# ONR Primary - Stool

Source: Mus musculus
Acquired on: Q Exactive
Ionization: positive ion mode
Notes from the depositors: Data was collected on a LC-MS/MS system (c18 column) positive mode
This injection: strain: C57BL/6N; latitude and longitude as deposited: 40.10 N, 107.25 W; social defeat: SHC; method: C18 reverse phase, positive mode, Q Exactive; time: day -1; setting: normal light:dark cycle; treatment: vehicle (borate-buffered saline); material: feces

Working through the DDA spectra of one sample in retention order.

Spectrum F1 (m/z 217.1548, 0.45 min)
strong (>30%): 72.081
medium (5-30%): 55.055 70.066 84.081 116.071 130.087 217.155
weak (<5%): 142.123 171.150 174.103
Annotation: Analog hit: a known compound | CCC=CCCCNCC(=O)NC(C(=O)O)C(C)C | [M+H]+ | delta -54.0470 | -C4H6. Formula C10H20N2O3, [M+H]+. The link is tentative.
Fragment ions: 55.055 C4H7+ loss of C6H14N2O3; 70.066 C4H8N+ loss of C6H13NO3; 72.081 C4H10N+ loss of C6H11NO3; 84.081 C5H10N+ loss of C5H11NO3; 171.150 C9H19N2O+ loss of CH2O2; 217.155 precursor

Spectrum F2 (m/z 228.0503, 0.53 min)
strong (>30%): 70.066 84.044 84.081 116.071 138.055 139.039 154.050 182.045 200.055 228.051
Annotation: Best ion formula, uncertain: C9H10NO6+. Confidence 0.76.
Fragment ions: 84.044 C4H6NO+ loss of C5H4O5; 138.055 C7H8NO2+ loss of C2H2O4; 139.039 C7H7O3+ loss of C2H3NO3; 154.050 C7H8NO3+ loss of C2H2O3; 182.045 C8H8NO4+ loss of CH2O2; 200.055 C8H10NO5+ loss of CO; 228.051 precursor

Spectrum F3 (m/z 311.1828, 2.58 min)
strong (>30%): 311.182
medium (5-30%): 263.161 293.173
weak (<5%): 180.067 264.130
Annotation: The ion is C15H28NaO5+. Confidence 0.94.
Fragment ions: 263.161 C14H24NaO3+ loss of CH4O2; 293.173 C15H26NaO4+ loss of H2O; 311.182 precursor

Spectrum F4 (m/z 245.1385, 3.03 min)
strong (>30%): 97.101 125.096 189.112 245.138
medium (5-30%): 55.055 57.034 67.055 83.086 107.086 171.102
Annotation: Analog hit: Diethyl 2-methyl-3-oxosuccinate | CCOC(=O)C(=O)C(C)C(=O)OCC | [M+H]+ | delta +42.0470 | +C3H6. Formula C12H20O5, [M+H]+. The formula is firmer than the structure.
Fragment ions: 55.055 C4H7+ loss of C8H14O5; 57.034 C3H5O+ loss of C9H16O4; 67.055 C5H7+ loss of C7H14O5; 83.086 C6H11+ loss of C6H10O5; 97.101 C7H13+ loss of C5H8O5; 107.086 C8H11+ loss of C4H10O5; 125.096 C8H13O+ loss of C4H8O4; 171.102 C9H15O3+ loss of C3H6O2; 189.112 C9H17O4+ loss of C3H4O; 245.138 precursor

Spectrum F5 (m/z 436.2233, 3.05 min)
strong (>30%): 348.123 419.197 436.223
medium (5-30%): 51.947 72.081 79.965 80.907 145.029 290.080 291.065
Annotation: Likely formula C25H29N3O4 ([M+H]+, ion C25H30N3O4+). Confidence 0.95.
Fragment ions: 72.081 C4H10N+; 145.029 C9H5O2+; 291.065 C18H11O4+ loss of C7H19N3; 348.123 C21H18NO4+ loss of C4H12N2; 419.197 C25H27N2O4+ loss of NH3; 436.223 precursor
Ranked candidates for C25H29N3O4 [M+H]+: Cadabicine, O=C1C=Cc2ccc(O)c(c2)Oc2ccc(cc2)C=CC(=O)NCCCNCCCCN1 0.22; O=C1C=Cc2ccc(cc2)Oc2cc(ccc2O)C=CC(=O)NCCCNCCCCN1 (in silico) 0.06; none of these 0.72

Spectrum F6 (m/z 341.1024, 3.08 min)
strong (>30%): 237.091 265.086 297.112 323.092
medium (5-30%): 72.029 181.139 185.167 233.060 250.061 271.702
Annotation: Likely formula C19H16O6 ([M+H]+, ion C19H17O6+). Confidence 0.92.
Fragment ions: 233.060 C16H9O2+ loss of C3H8O4; 237.091 C16H13O2+ loss of C3H4O4; 265.086 C17H13O3+ loss of C2H4O3; 297.112 C18H17O4+ loss of CO2; 323.092 C19H15O5+ loss of H2O

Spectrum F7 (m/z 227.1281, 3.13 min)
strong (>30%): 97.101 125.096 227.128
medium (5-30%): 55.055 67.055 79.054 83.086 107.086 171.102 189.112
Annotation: The ion is C12H19O4+. Confidence 1.00.
Fragment ions: 55.055 C4H7+ loss of C8H12O4; 67.055 C5H7+ loss of C7H12O4; 79.054 C6H7+ loss of C6H12O4; 83.086 C6H11+ loss of C6H8O4; 97.101 C7H13+ loss of C5H6O4; 107.086 C8H11+ loss of C4H8O4; 125.096 C8H13O+ loss of C4H6O3; 171.102 C9H15O3+ loss of C3H4O; 189.112 C9H17O4+ loss of C3H2; 227.128 precursor

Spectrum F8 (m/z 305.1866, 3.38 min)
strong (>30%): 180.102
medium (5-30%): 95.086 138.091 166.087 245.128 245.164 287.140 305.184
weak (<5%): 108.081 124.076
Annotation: The ion is C17H25N2O3+. Confidence 0.98.
Fragment ions: 95.086 C7H11+; 124.076 C7H10NO+ loss of C10H15NO2; 138.091 C8H12NO+ loss of C9H13NO2; 166.087 C9H12NO2+ loss of C8H13NO; 180.102 C10H14NO2+ loss of C7H11NO; 245.128 C14H17N2O2+ loss of C3H8O; 245.164 C15H21N2O+ loss of C2H4O2; 305.184 precursor

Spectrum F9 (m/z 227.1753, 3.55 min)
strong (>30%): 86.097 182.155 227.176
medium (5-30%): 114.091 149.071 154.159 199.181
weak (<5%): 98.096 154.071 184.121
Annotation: Likely formula C12H22N2O2 ([M+H]+, ion C12H23N2O2+). Confidence 0.97.
Fragment ions: 86.097 C5H12N+ loss of C7H11NO2; 98.096 C6H12N+ loss of C6H11NO2; 114.091 C6H12NO+ loss of C6H11NO; 154.159 C10H20N+ loss of C2H3NO2; 182.155 C11H20NO+ loss of CH3NO; 199.181 C11H23N2O+ loss of CO; 227.176 precursor
Ranked candidates for C12H22N2O2 [M+H]+: Cyclo(L-leucyl-leucyl), CC(C)CC1NC(=O)C(CC(C)C)NC1=O 0.51; Cyclo-(Leu-Ile), CCC(C)C1N=C(O)C(CC(C)C)N=C1O 0.04; none of these 0.45

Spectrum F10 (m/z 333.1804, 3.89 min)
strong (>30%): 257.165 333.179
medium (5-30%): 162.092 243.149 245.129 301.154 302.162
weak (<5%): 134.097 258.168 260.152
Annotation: Likely formula C18H24N2O4 ([M+H]+, ion C18H25N2O4+). Confidence 0.97.
Fragment ions: 162.092 C10H12NO+ loss of C8H13NO3; 243.149 C15H19N2O+ loss of C3H6O3; 245.129 C14H17N2O2+ loss of C4H8O2; 257.165 C16H21N2O+ loss of C2H4O3; 301.154 C17H21N2O3+ loss of CH4O; 302.162 C17H22N2O3+•; 333.179 precursor

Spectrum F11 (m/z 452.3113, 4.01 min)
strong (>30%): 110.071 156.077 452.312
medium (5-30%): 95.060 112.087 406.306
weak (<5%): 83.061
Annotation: Likely formula C24H41N3O5 ([M+H]+, ion C24H42N3O5+). Class: Carboxylic acids and derivatives. Confidence 0.92.
Fragment ions: 83.061 C4H7N2+; 95.060 C5H7N2+; 110.071 C5H8N3+; 112.087 C5H10N3+; 156.077 C6H10N3O2+; 406.306 C23H40N3O3+ loss of CH2O2; 452.312 precursor
Ranked candidates for C24H41N3O5 [M+H]+: O=C(O)CCCCCCCCCCCCCCCCC(=O)NC(Cc1cnc[nH]1)C(=O)O (in silico) 0.09; O=C(CCCCCCCC1OC1CCCCCCCCO)NC(Cc1cnc[nH]1)C(=O)O (in silico) 0.05; none of these 0.86

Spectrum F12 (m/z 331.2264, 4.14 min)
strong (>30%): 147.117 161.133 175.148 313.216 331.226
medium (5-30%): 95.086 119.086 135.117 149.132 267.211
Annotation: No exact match. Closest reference: Muricholic acid, CC(CCC(=O)O)C1CCC2C3C(O)C(O)C4CC(O)CCC4(C)C3CCC12C ([M+H-2H2O]+ 373.2737), shifted by -42.0470 (-C3H6). Ion formula C21H31O3+. The link is tentative.
Fragment ions: 95.086 C7H11+; 119.086 C9H11+; 135.117 C10H15+ loss of C11H16O3; 147.117 C11H15+ loss of C10H16O3; 149.132 C11H17+ loss of C10H14O3; 161.133 C12H17+ loss of C9H14O3; 175.148 C13H19+ loss of C8H12O3; 313.216 C21H29O2+ loss of H2O; 331.226 precursor

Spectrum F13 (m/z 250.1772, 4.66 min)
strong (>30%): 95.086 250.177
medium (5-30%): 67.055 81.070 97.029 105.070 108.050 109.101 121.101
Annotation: The ion is C13H25NNaO2+. Another ion of the same compound would help confirm this. Confidence 0.95.
Fragment ions: 67.055 C5H7+ loss of C8H18NNaO2; 81.070 C6H9+ loss of C7H16NNaO2; 95.086 C7H11+ loss of C6H14NNaO2; 97.029 C5H5O2+ loss of C8H20NNa; 105.070 C8H9+ loss of C5H16NNaO2; 109.101 C8H13+ loss of C5H12NNaO2; 121.101 C9H13+ loss of C4H12NNaO2; 250.177 precursor

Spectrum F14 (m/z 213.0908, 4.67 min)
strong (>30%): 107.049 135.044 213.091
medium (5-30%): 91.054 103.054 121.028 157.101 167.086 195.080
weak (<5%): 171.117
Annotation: The ion is C14H13O2+. Confidence 1.00.
Fragment ions: 91.054 C7H7+ loss of C7H6O2; 103.054 C8H7+ loss of C6H6O2; 107.049 C7H7O+ loss of C7H6O; 121.028 C7H5O2+ loss of C7H8; 135.044 C8H7O2+ loss of C6H6; 157.101 C12H13+ loss of C2O2; 167.086 C13H11+ loss of CH2O2; 195.080 C14H11O+ loss of H2O; 213.091 precursor

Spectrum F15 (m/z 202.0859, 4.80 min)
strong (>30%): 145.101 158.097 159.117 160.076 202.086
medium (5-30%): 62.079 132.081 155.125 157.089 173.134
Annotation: The ion is C12H12NO2+. Confidence 0.99.
Fragment ions: 132.081 C9H10N+ loss of C3H2O2; 158.097 C11H12N+ loss of CO2; 160.076 C10H10NO+ loss of C2H2O; 202.086 precursor
Ranked candidates for C12H13NO3 [M+H-H2O]+: 3-hydroxy-3-(1-methylindol-3-yl)propanoic acid, Cn1cc(C(O)CC(=O)O)c2ccccc21 0.18; none of these 0.82

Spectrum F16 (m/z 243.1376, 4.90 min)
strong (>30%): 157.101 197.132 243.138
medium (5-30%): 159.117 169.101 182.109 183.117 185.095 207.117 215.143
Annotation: The ion is C16H19O2+. Confidence 0.99.
Fragment ions: 157.101 C12H13+ loss of C4H6O2; 159.117 C12H15+ loss of C4H4O2; 169.101 C13H13+ loss of C3H6O2; 182.109 C14H14+•; 183.117 C14H15+ loss of C2H4O2; 185.095 C13H13O+ loss of C3H6O; 197.132 C15H17+ loss of CH2O2; 207.117 C16H15+ loss of 2 H2O; 215.143 C15H19O+ loss of CO; 243.138 precursor

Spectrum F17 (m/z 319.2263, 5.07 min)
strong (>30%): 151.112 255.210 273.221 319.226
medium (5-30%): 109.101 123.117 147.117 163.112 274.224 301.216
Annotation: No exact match. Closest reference: 7-hydroxy-1,4a-dimethyl-9-oxo-7-propan-2-yl-2,3,4,4b,5,6,10,10a-octahydrophenanthrene-1-carboxylic acid, CC(C)C1(O)C=C2C(=O)CC3C(C)(C(=O)O)CCCC3(C)C2CC1 ([M+H-H2O]+ 317.2111), shifted by +2.0157 (+H2). That gives C20H31O3+. Likely change: two more hydrogens (a reduced form). The scaffold is a hypothesis.
Fragment ions: 109.101 C8H13+; 123.117 C9H15+ loss of C11H16O3; 147.117 C11H15+ loss of C9H16O3; 151.112 C10H15O+ loss of C10H16O2; 163.112 C11H15O+ loss of C9H16O2; 255.210 C19H27+ loss of CH2O2 + H2O; 273.221 C19H29O+ loss of CH2O2; 301.216 C20H29O2+ loss of H2O; 319.226 precursor

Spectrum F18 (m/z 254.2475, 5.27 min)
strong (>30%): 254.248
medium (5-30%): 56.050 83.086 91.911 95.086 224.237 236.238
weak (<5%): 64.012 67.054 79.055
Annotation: The ion is C16H32NO+. Confidence 0.99.
Fragment ions: 56.050 C3H6N+ loss of C13H26O; 67.054 C5H7+ loss of C11H25NO; 79.055 C6H7+ loss of C10H25NO; 83.086 C6H11+ loss of C10H21NO; 95.086 C7H11+ loss of C9H21NO; 224.237 C15H30N+ loss of CH2O; 236.238 C16H30N+ loss of H2O; 254.248 precursor

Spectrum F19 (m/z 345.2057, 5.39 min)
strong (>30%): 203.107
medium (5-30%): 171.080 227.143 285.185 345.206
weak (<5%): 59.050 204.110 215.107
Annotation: Likely formula C21H28O4 ([M+H]+, ion C21H29O4+). Confidence 0.99.
Fragment ions: 59.050 C3H7O+; 171.080 C12H11O+ loss of C9H18O3; 203.107 C13H15O2+ loss of C8H14O2; 227.143 C16H19O+ loss of C5H10O3; 285.185 C19H25O2+ loss of C2H4O2; 345.206 precursor
Ranked candidates for C21H28O4 [M+H]+: Methyl 15-hydroxy-7-oxodehydroabietate, COC(=O)C1(C)CCCC2(C)c3ccc(C(C)(C)O)cc3C(=O)CC12 0.38; COC(=O)C1(C)CCCC2(C)c3cc(OC)c(C(C)=O)cc3CCC12 0.27; COC(=O)C1(C)CCCC2(C)c3cc(O)c(C(C)C)cc3C(=O)CC12 0.05; none of these 0.30

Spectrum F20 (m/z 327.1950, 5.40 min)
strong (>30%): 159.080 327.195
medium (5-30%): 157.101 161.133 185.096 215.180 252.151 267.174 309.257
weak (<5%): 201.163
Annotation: The ion is C21H27O3+. Confidence 1.00.
Fragment ions: 157.101 C12H13+ loss of C9H14O3; 159.080 C11H11O+ loss of C10H16O2; 161.133 C12H17+ loss of C9H10O3; 185.096 C13H13O+ loss of C8H14O2; 201.163 C15H21+ loss of C6H6O3; 215.180 C16H23+ loss of C5H4O3; 252.151 C18H20O+•; 267.174 C19H23O+ loss of C2H4O2; 327.195 precursor

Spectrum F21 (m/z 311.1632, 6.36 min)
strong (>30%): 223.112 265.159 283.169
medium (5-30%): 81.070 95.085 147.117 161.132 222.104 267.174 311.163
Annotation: The ion is C20H23O3+. Confidence 0.97.
Fragment ions: 81.070 C6H9+; 95.085 C7H11+; 147.117 C11H15+ loss of C9H8O3; 161.132 C12H17+ loss of C8H6O3; 222.104 C16H14O+•; 223.112 C16H15O+ loss of C4H8O2; 265.159 C19H21O+ loss of CH2O2; 267.174 C19H23O+ loss of CO2; 283.169 C19H23O2+ loss of CO; 311.163 precursor

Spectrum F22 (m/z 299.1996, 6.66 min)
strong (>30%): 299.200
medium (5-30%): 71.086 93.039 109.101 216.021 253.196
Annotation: The ion is C20H27O2+. Confidence 0.91.
Fragment ions: 71.086 C5H11+; 109.101 C8H13+ loss of C12H14O2; 253.196 C19H25+ loss of CH2O2; 299.200 precursor

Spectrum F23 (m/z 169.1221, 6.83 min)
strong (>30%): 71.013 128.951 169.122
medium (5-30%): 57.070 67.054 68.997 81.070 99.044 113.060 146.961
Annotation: Likely formula C10H16O2 ([M+H]+, ion C10H17O2+). Confidence 0.93.
Fragment ions: 57.070 C4H9+ loss of C6H8O2; 67.054 C5H7+ loss of C5H10O2; 68.997 C3HO2+ loss of C7H16; 71.013 C3H3O2+ loss of C7H14; 81.070 C6H9+ loss of C4H8O2; 99.044 C5H7O2+ loss of C5H10; 113.060 C6H9O2+ loss of C4H8; 169.122 precursor
Ranked candidates for C10H16O2 [M+H]+: dec-1-ene-1,3-dione, CCCCCCCC(=O)C=C=O 0.23; 4-heptyloxet-2-one, CCCCCCCC1=CC(=O)O1 0.04; 3-octylideneoxiran-2-one, CCCCCCCC=C1OC1=O 0.03; none of these 0.70

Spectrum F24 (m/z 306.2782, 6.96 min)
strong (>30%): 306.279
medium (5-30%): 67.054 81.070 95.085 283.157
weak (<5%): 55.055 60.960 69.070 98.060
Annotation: The ion is C20H36NO+. Confidence 0.99.
Fragment ions: 55.055 C4H7+; 67.054 C5H7+; 69.070 C5H9+; 81.070 C6H9+; 95.085 C7H11+; 98.060 C5H8NO+; 306.279 precursor

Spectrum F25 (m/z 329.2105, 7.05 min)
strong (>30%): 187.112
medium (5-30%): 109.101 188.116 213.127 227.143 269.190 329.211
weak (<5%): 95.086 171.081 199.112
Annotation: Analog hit: 1,4a-dimethyl-9-oxo-7-propan-2-yl-3,4,10,10a-tetrahydro-2H-phenanthrene-1-carboxylic acid | CC(C)c1ccc2c(c1)C(=O)CC1C(C)(C(=O)O)CCCC21C | [M+H]+ | delta +14.0157 | +CH2. Ion C21H29O3+, neutral C21H28O3. Likely change: one more CH2 (methylated form or homolog). The formula is firmer than the structure.
Fragment ions: 171.081 C12H11O+ loss of C9H18O2; 187.112 C13H15O+ loss of C8H14O2; 199.112 C14H15O+ loss of C7H14O2; 213.127 C15H17O+ loss of C6H12O2; 227.143 C16H19O+ loss of C5H10O2; 269.190 C19H25O+ loss of C2H4O2; 329.211 precursor

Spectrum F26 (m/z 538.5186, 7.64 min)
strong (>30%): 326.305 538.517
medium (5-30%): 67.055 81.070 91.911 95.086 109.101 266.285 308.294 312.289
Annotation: The ion is C34H68NO3+. Confidence 0.99.
Fragment ions: 67.055 C5H7+; 81.070 C6H9+; 95.086 C7H11+; 109.101 C8H13+; 266.285 C18H36N+; 308.294 C20H38NO+; 312.289 C19H38NO2+; 326.305 C20H40NO2+; 538.517 precursor

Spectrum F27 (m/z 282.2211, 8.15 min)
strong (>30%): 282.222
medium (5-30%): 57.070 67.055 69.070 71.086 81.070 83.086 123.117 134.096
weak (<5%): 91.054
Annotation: The ion is C20H28N+. Confidence 0.99.
Fragment ions: 57.070 C4H9+; 67.055 C5H7+; 69.070 C5H9+; 71.086 C5H11+; 81.070 C6H9+; 83.086 C6H11+ loss of C14H17N; 91.054 C7H7+ loss of C13H21N; 123.117 C9H15+ loss of C11H13N; 134.096 C9H12N+ loss of C11H16; 282.222 precursor

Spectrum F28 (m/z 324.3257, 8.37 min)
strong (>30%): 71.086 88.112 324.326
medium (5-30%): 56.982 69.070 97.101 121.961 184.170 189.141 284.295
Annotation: The ion is C21H42NO+. Confidence 1.00.
Fragment ions: 69.070 C5H9+; 71.086 C5H11+; 88.112 C5H14N+; 97.101 C7H13+; 184.170 C11H22NO+ loss of C10H20; 284.295 C18H38NO+ loss of C3H4; 324.326 precursor

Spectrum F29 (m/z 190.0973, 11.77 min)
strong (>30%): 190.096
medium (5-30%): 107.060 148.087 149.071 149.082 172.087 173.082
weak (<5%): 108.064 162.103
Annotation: Unknown.

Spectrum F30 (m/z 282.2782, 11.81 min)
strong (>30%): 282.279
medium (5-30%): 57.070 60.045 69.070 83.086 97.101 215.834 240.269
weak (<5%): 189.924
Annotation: The ion is C18H36NO+. Confidence 1.00.
Fragment ions: 57.070 C4H9+; 60.045 C2H6NO+; 69.070 C5H9+; 83.086 C6H11+ loss of C12H25NO; 97.101 C7H13+ loss of C11H23NO; 240.269 C16H34N+ loss of C2H2O; 282.279 precursor
Ranked candidates: N-[(E)-hexadec-2-enyl]acetamide, CCCCCCCCCCCCCC=CCNC(C)=O as [M+H]+ 0.44; N-[(2S,3R)-3-hydroxyhexadecan-2-yl]acetamide, CCCCCCCCCCCCCC(O)C(C)NC(C)=O as [M+H-H2O]+ 0.08; none of these 0.48
